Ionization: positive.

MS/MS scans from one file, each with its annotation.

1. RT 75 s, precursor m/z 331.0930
1. m/z 314.0657 | y 1261 | ann C16H12NO6+ (NH3 lost)
2. m/z 313.0820 | y 1429 | ann C16H13N2O5+ (H2O lost)
3. m/z 296.0553 | y 6177 | ann C16H10NO5+ (H2O + NH3 lost)
4. m/z 295.0712 | y 1956 | ann C16H11N2O4+ (2 H2O lost)
5. m/z 286.0712 | y 3718 | ann C15H12NO5+ (CH3NO lost)
6. m/z 285.0883 | y 468
7. m/z 278.0449 | y 3518
8. m/z 277.0614 | y 504
9. m/z 268.0602 | y 10000 | ann C15H10NO4+ (CH5NO2 lost)
10. m/z 258.0757 | y 6914 | ann C14H12NO4+ (C2H3NO2 lost)
11. m/z 250.0497 | y 5508 | ann C15H8NO3+ (CH7NO3 lost)
12. m/z 241.0496 | y 2235 | ann C14H9O4+ (C2H6N2O2 lost)
13. m/z 240.0654 | y 9478 | ann C14H10NO3+ (C2H5NO3 lost)
14. m/z 230.0816 | y 854 | ann C13H12NO3+
15. m/z 222.0553 | y 809 | ann C14H8NO2+
16. m/z 213.0546 | y 1453 | ann C13H9O3+
17. m/z 212.0707 | y 3931 | ann C13H10NO2+
18. m/z 123.0440 | y 519 | ann C7H7O2+
Call: C16H15N2O6+; most likely C16H14N2O6 as [M+H]+. No structure assigned.

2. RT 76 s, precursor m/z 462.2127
1. m/z 462.2119 | y 9282 | ann C24H32NO8+ (precursor)
2. m/z 300.1596 | y 5190 | ann C18H22NO3+
3. m/z 257.1171 | y 912 | ann C16H17O3+
4. m/z 255.1013 | y 2678 | ann C16H15O3+
5. m/z 161.0594 | y 469 | ann C10H9O2+
6. m/z 121.0645 | y 596 | ann C8H9O+
7. m/z 107.0488 | y 1050 | ann C7H7O+
8. m/z 58.0649 | y 10000 | ann C3H8N+
Call: Ion formula probably C24H32NO8+.

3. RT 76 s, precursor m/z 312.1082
1. m/z 312.1080 | y 10000 | ann C14H18NO7+ (precursor)
2. m/z 294.0976 | y 2117 | ann C14H16NO6+ (H2O lost)
3. m/z 266.1020 | y 2705 | ann C13H16NO5+ (CH2O2 lost)
4. m/z 250.1072 | y 955 | ann C13H16NO4+ (CH2O3 lost)
5. m/z 236.0918 | y 7900 | ann C12H14NO4+ (C2H4O3 lost)
6. m/z 219.0892 | y 1584 | ann C12H13NO3+•
7. m/z 218.0809 | y 909 | ann C12H12NO3+ (C2H6O4 lost)
8. m/z 208.0426 | y 1521
9. m/z 206.0812 | y 2524 | ann C11H12NO3+
10. m/z 202.0859 | y 1056 | ann C12H12NO2+
11. m/z 190.0860 | y 1685 | ann C11H12NO2+
12. m/z 190.0321 | y 1316
13. m/z 178.0863 | y 7715 | ann C10H12NO2+
14. m/z 177.0783 | y 828
15. m/z 164.0705 | y 8379 | ann C9H10NO2+
16. m/z 150.0912 | y 2408 | ann C9H12NO+
17. m/z 150.0548 | y 4417 | ann C8H8NO2+
18. m/z 103.0388 | y 1063 | ann C4H7O3+
Call: C14H18NO7+; most likely C14H17NO7 as [M+H]+. No structure assigned.

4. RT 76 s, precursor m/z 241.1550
1. m/z 241.1546 | y 10000 | ann C12H21N2O3+ (precursor)
2. m/z 203.8836 | y 165
3. m/z 197.9971 | y 310
4. m/z 196.0965 | y 1273 | ann C10H14NO3+ (C2H7N lost)
5. m/z 194.9424 | y 179
6. m/z 156.1729 | y 123
7. m/z 144.1018 | y 147 | ann C7H14NO2+ (C5H7NO lost)
8. m/z 136.0744 | y 124 | ann C8H10NO+
9. m/z 128.1066 | y 931 | ann C7H14NO+
10. m/z 110.0710 | y 128
11. m/z 98.0960 | y 168 | ann C6H12N+
12. m/z 88.9521 | y 185
13. m/z 84.0803 | y 1155 | ann C5H10N+
14. m/z 81.0332 | y 126 | ann C5H5O+
15. m/z 78.9362 | y 115
16. m/z 70.0647 | y 328 | ann C4H8N+
17. m/z 58.0648 | y 2773 | ann C3H8N+
18. m/z 53.9388 | y 149
Call: Composition C12H21N2O3+; not identified further. Likely class: Carboxylic acids and derivatives.
Structure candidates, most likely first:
N,N-dimethyl-prolyl-proline, C[N+]1(C)CCCC1C(=O)N1CCCC1C(=O)O as [M]+ (30%)
CN(C)CCC=CC(=O)N1CCCC1C(=O)O as [M+H]+ (in silico) (3%)
other (67%)

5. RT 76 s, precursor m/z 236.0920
1. m/z 236.0920 | y 467 | ann C12H14NO4+ (precursor)
2. m/z 154.0862 | y 3433 | ann C8H12NO2+ (C4H2O2 lost)
3. m/z 138.0908 | y 488 | ann C8H12NO+ (C4H2O3 lost)
4. m/z 138.0628 | y 890
5. m/z 137.0597 | y 10000 | ann C8H9O2+ (C4H5NO2 lost)
6. m/z 121.0648 | y 3362 | ann C8H9O+
Call: Composition C12H14NO4+; not identified further. Likely class: Phenols. May be an in-source fragment of 3.

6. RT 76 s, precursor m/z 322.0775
1. m/z 222.0401 | y 1432 | ann C10H8NO5+
2. m/z 212.0553 | y 8018 | ann C9H10NO5+
3. m/z 194.0447 | y 10000 | ann C9H8NO4+
4. m/z 184.0600 | y 808 | ann C8H10NO4+
5. m/z 177.0548 | y 1506 | ann C10H9O3+
6. m/z 176.0343 | y 1787 | ann C9H6NO3+
7. m/z 174.0395 | y 1884 | ann C6H8NO5+
8. m/z 166.0497 | y 3020 | ann C8H8NO3+
9. m/z 156.0288 | y 1365 | ann C6H6NO4+
10. m/z 152.0340 | y 1066 | ann C7H6NO3+
11. m/z 138.0184 | y 1063 | ann C6H4NO3+
12. m/z 130.0496 | y 5312 | ann C5H8NO3+
13. m/z 129.0179 | y 1377 | ann C5H5O4+
14. m/z 128.0338 | y 969 | ann C5H6NO3+
15. m/z 102.0546 | y 3169 | ann C4H8NO2+
16. m/z 85.0280 | y 1978 | ann C4H5O2+
17. m/z 84.0440 | y 9761 | ann C4H6NO+
18. m/z 56.0492 | y 1697 | ann C3H6N+
Call: C11H16NO10+; most likely C11H15NO10 as [M+H]+. No structure assigned. Likely class: Carboxylic acids and derivatives.
Structure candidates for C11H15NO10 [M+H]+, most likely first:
O=C(O)CCC(NC(=O)CC(O)(CC(=O)O)C(=O)O)C(=O)O (30%)
O=C(O)CCC(NC(=O)C(O)(CC(=O)O)CC(=O)O)C(=O)O (23%)
NC(CCC(=O)O)C(=O)OC(CC(=O)O)(CC(=O)O)C(=O)O (5%)
other (42%)

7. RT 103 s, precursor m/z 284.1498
1. m/z 121.0644 | y 10000 | ann C8H9O+
2. m/z 75.0437 | y 950 | ann C3H7O2+
Call: Composition C14H22NO5+; not identified further.

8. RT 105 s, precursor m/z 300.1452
1. m/z 253.8800 | y 403
2. m/z 137.0594 | y 10000 | ann C8H9O2+
3. m/z 135.0434 | y 1141 | ann C8H7O2+
4. m/z 98.0601 | y 583 | ann C5H8NO+
5. m/z 91.0540 | y 811 | ann C7H7+
6. m/z 85.0280 | y 550 | ann C4H5O2+
7. m/z 75.0437 | y 3396 | ann C3H7O2+
8. m/z 73.0284 | y 588 | ann C3H5O2+
9. m/z 57.0335 | y 690 | ann C3H5O+
Call: Composition C14H22NO6+; not identified further.

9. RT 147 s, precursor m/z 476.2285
1. m/z 476.2285 | y 7271 | ann C25H34NO8+ (precursor)
2. m/z 314.1752 | y 4138 | ann C19H24NO3+
3. m/z 271.1336 | y 1094
4. m/z 269.1176 | y 3694 | ann C17H17O3+
5. m/z 262.7538 | y 588
6. m/z 242.1955 | y 597
7. m/z 237.0919 | y 629
8. m/z 145.0636 | y 632 | ann C10H9O+
9. m/z 107.0491 | y 1104 | ann C7H7O+
10. m/z 78.9211 | y 532
11. m/z 58.0649 | y 10000 | ann C3H8N+
Call: Composition C25H34NO8+; not identified further.
Structure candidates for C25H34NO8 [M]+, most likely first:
COc1cc2c(cc1O)C(Cc1ccc(OC3OC(CO)C(O)C(O)C3O)cc1)[N+](C)(C)CC2 (30%)
other (70%)

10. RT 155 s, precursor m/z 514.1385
1. m/z 434.1811 | y 10000 | ann C22H28NO8+ (SO3 lost)
2. m/z 430.7695 | y 578
3. m/z 293.0682 | y 587 | ann C11H17O7S+
4. m/z 272.1279 | y 7661 | ann C16H18NO3+
5. m/z 255.1014 | y 5894 | ann C16H15O3+
6. m/z 170.8949 | y 695
7. m/z 161.0591 | y 736 | ann C10H9O2+
8. m/z 107.0488 | y 1714 | ann C7H7O+
Call: C22H28NO11S+; most likely C22H27NO11S as [M+H]+. No structure assigned.

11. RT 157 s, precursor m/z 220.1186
1. m/z 196.9374 | y 2477
2. m/z 196.9046 | y 715
3. m/z 142.0864 | y 1218 | ann C7H12NO2+ (C2H6O3 lost)
4. m/z 124.0756 | y 4246 | ann C7H10NO+ (C2H8O4 lost)
5. m/z 116.0340 | y 1381 | ann C4H6NO3+ from *C(=O)NCCC(=O)O
6. m/z 98.0235 | y 2620 | ann C4H4NO2+
7. m/z 95.0489 | y 1200 | ann C6H7O+
8. m/z 90.0547 | y 10000 | ann C3H8NO2+
9. m/z 85.0645 | y 2225 | ann C5H9O+
10. m/z 73.0282 | y 1285 | ann C3H5O2+
11. m/z 72.0441 | y 2328 | ann C3H6NO+
12. m/z 70.0285 | y 2771 | ann C3H4NO+
13. m/z 69.0697 | y 1160 | ann C5H9+
14. m/z 67.0540 | y 1560 | ann C5H7+
15. m/z 59.0490 | y 1324 | ann C3H7O+
16. m/z 57.0698 | y 1803 | ann C4H9+
17. m/z 45.0334 | y 576 | ann C2H5O+
18. m/z 43.0178 | y 2649 | ann C2H3O+
Call: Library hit: pantothenic acid; C9H17NO5; [M+H]+; CC(C)(CO)C(O)C(=O)NCCC(=O)O. Belongs to Organooxygen compounds.

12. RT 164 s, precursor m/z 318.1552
1. m/z 221.0809 | y 2393
2. m/z 193.0862 | y 812
3. m/z 190.0623 | y 984
4. m/z 187.0753 | y 609 | ann C12H11O2+
5. m/z 145.0492 | y 844 | ann C6H9O4+
6. m/z 127.0386 | y 1744 | ann C6H7O3+
7. m/z 121.0644 | y 4746 | ann C8H9O+
8. m/z 109.0281 | y 719 | ann C6H5O2+
9. m/z 99.0437 | y 483 | ann C5H7O2+
10. m/z 97.0280 | y 2500 | ann C5H5O2+
11. m/z 91.0385 | y 428 | ann C3H7O3+
12. m/z 85.0280 | y 10000 | ann C4H5O2+
13. m/z 81.0331 | y 665 | ann C5H5O+
14. m/z 69.0331 | y 1619 | ann C4H5O+
15. m/z 61.0281 | y 1089 | ann C2H5O2+
16. m/z 57.0332 | y 448 | ann C3H5O+
Call: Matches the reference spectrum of Salidroside. Formula C14H20O7, ion [M+NH4]+, structure OCC1OC(OCCc2ccc(O)cc2)C(O)C(O)C1O. Ambiguous: 2-[4-(2-hydroxyethyl)phenoxy]-6-(hydroxymethyl)oxane-3,4,5-triol (OCCc1ccc(OC2OC(CO)C(O)C(O)C2O)cc1) fits too. Class: Organic oxygen compounds > Organooxygen compounds.

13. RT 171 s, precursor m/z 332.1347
1. m/z 308.9001 | y 549
2. m/z 226.8936 | y 405
3. m/z 214.8735 | y 420
4. m/z 145.0493 | y 1072 | ann C6H9O4+
5. m/z 127.0386 | y 1791 | ann C6H7O3+
6. m/z 109.0279 | y 613 | ann C6H5O2+
7. m/z 107.0487 | y 3357 | ann C7H7O+
8. m/z 99.0437 | y 1021 | ann C5H7O2+
9. m/z 97.0280 | y 3118 | ann C5H5O2+
10. m/z 91.0385 | y 568 | ann C3H7O3+
11. m/z 85.0280 | y 10000 | ann C4H5O2+
12. m/z 81.0329 | y 745 | ann C5H5O+
13. m/z 69.0331 | y 1769 | ann C4H5O+
14. m/z 61.0281 | y 1237 | ann C2H5O2+
15. m/z 57.0333 | y 507 | ann C3H5O+
Call: C14H22NO8+; most likely C14H18O8 as [M+NH4]+. No structure assigned. Likely class: Organooxygen compounds.
Structure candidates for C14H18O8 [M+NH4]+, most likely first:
O=C(O)Cc1ccc(OC2OC(CO)C(O)C(O)C2O)cc1 (14%)
2-Hydroxyphenylacetic acid O-b-glucoside, O=C(O)Cc1ccccc1OC1OC(CO)C(O)C(O)C1O (3%)
other (83%)

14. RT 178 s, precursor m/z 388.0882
1. m/z 179.0340 | y 10000 | ann C9H7O4+
2. m/z 161.0232 | y 2759 | ann C9H5O3+
3. m/z 151.0390 | y 1385 | ann C8H7O3+
4. m/z 135.0441 | y 434 | ann C8H7O2+
5. m/z 133.0282 | y 9458 | ann C8H5O2+
6. m/z 129.0181 | y 585 | ann C5H5O4+
7. m/z 123.0438 | y 9580 | ann C7H7O2+
8. m/z 111.0075 | y 738 | ann C5H3O3+
9. m/z 107.0489 | y 1010 | ann C7H7O+
10. m/z 105.0332 | y 972 | ann C7H5O+
11. m/z 101.0230 | y 1726 | ann C4H5O3+
12. m/z 83.0124 | y 495 | ann C4H3O2+
13. m/z 73.0281 | y 836 | ann C3H5O2+
Call: Composition C15H18NO11+; not identified further.

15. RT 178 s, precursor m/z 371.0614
1. m/z 189.0549 | y 555 | ann C11H9O3+
2. m/z 179.0338 | y 10000 | ann C9H7O4+
3. m/z 163.0389 | y 441 | ann C9H7O3+
4. m/z 161.0231 | y 2458 | ann C9H5O3+
5. m/z 151.0386 | y 1074 | ann C8H7O3+
6. m/z 135.0438 | y 592 | ann C8H7O2+
7. m/z 133.0281 | y 1423 | ann C8H5O2+
8. m/z 123.0437 | y 2235 | ann C7H7O2+
9. m/z 101.0230 | y 505 | ann C4H5O3+
10. m/z 83.0125 | y 401 | ann C4H3O2+
11. m/z 73.0280 | y 453 | ann C3H5O2+
Call: Composition C15H15O11+; not identified further.

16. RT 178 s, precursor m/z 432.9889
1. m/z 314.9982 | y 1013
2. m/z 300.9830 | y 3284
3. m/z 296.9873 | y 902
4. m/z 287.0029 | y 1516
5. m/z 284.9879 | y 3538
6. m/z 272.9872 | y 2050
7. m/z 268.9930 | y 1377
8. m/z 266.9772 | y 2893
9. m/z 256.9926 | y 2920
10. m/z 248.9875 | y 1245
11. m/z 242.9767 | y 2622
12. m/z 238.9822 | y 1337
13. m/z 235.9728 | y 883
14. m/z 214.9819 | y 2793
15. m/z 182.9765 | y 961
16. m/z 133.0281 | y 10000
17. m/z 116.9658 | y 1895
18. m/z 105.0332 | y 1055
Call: Not annotated.

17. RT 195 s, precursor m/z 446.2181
1. m/z 446.2180 | y 2273 | ann C24H32NO7+ (precursor)
2. m/z 300.1596 | y 10000 | ann C18H22NO3+
3. m/z 257.1176 | y 430 | ann C16H17O3+
4. m/z 255.1014 | y 1331 | ann C16H15O3+
5. m/z 58.0648 | y 6436 | ann C3H8N+
Call: Ion formula probably C24H32NO7+.

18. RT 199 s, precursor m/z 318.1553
1. m/z 221.0808 | y 1539
2. m/z 193.0855 | y 505
3. m/z 190.0623 | y 578
4. m/z 187.0754 | y 1058 | ann C12H11O2+
5. m/z 159.0800 | y 544 | ann C11H11O+
6. m/z 145.0492 | y 659 | ann C6H9O4+
7. m/z 127.0386 | y 1722 | ann C6H7O3+
8. m/z 121.0645 | y 5825 | ann C8H9O+
9. m/z 109.0280 | y 869 | ann C6H5O2+
10. m/z 99.0436 | y 452 | ann C5H7O2+
11. m/z 97.0281 | y 2063 | ann C5H5O2+
12. m/z 91.0386 | y 530 | ann C3H7O3+
13. m/z 85.0281 | y 10000 | ann C4H5O2+
14. m/z 81.0331 | y 545 | ann C5H5O+
15. m/z 73.0281 | y 432 | ann C3H5O2+
16. m/z 69.0332 | y 1357 | ann C4H5O+
17. m/z 61.0281 | y 1067 | ann C2H5O2+
18. m/z 57.0332 | y 411 | ann C3H5O+
Call: C14H20O7, seen as [M+NH4]+. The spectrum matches Salidroside, OCC1OC(OCCc2ccc(O)cc2)C(O)C(O)C1O (MSI level 2). Ambiguous: 2-[4-(2-hydroxyethyl)phenoxy]-6-(hydroxymethyl)oxane-3,4,5-triol (OCCc1ccc(OC2OC(CO)C(O)C(O)C2O)cc1) fits too. (Organooxygen compounds)

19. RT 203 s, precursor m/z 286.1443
1. m/z 286.1439 | y 1320 | ann C17H20NO3+ (precursor)
2. m/z 255.1013 | y 1895 | ann C16H15O3+ (CH5N lost)
3. m/z 237.0912 | y 717 | ann C16H13O2+ (CH7NO lost)
4. m/z 161.0595 | y 2866 | ann C10H9O2+
5. m/z 149.0594 | y 427 | ann C9H9O2+
6. m/z 145.0646 | y 1145 | ann C10H9O+
7. m/z 143.0490 | y 884 | ann C10H7O+
8. m/z 123.0437 | y 1301 | ann C7H7O2+
9. m/z 121.0645 | y 758 | ann C8H9O+
10. m/z 107.0488 | y 10000 | ann C7H7O+
Call: Composition C17H20NO3+; not identified further. Likely class: Isoquinolines and derivatives.

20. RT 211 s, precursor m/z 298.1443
1. m/z 192.1021 | y 739 | ann C11H14NO2+
2. m/z 191.0939 | y 10000 | ann C11H13NO2+•
3. m/z 121.0644 | y 659 | ann C8H9O+
4. m/z 107.0487 | y 417 | ann C7H7O+
Call: C18H20NO3+; most likely C18H20NO3 as [M]+. No structure assigned.
Structure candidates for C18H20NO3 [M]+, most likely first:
C[N+]1(C)C=Cc2cc(O)c(O)cc2C1Cc1ccc(O)cc1 (50%)
other (50%)
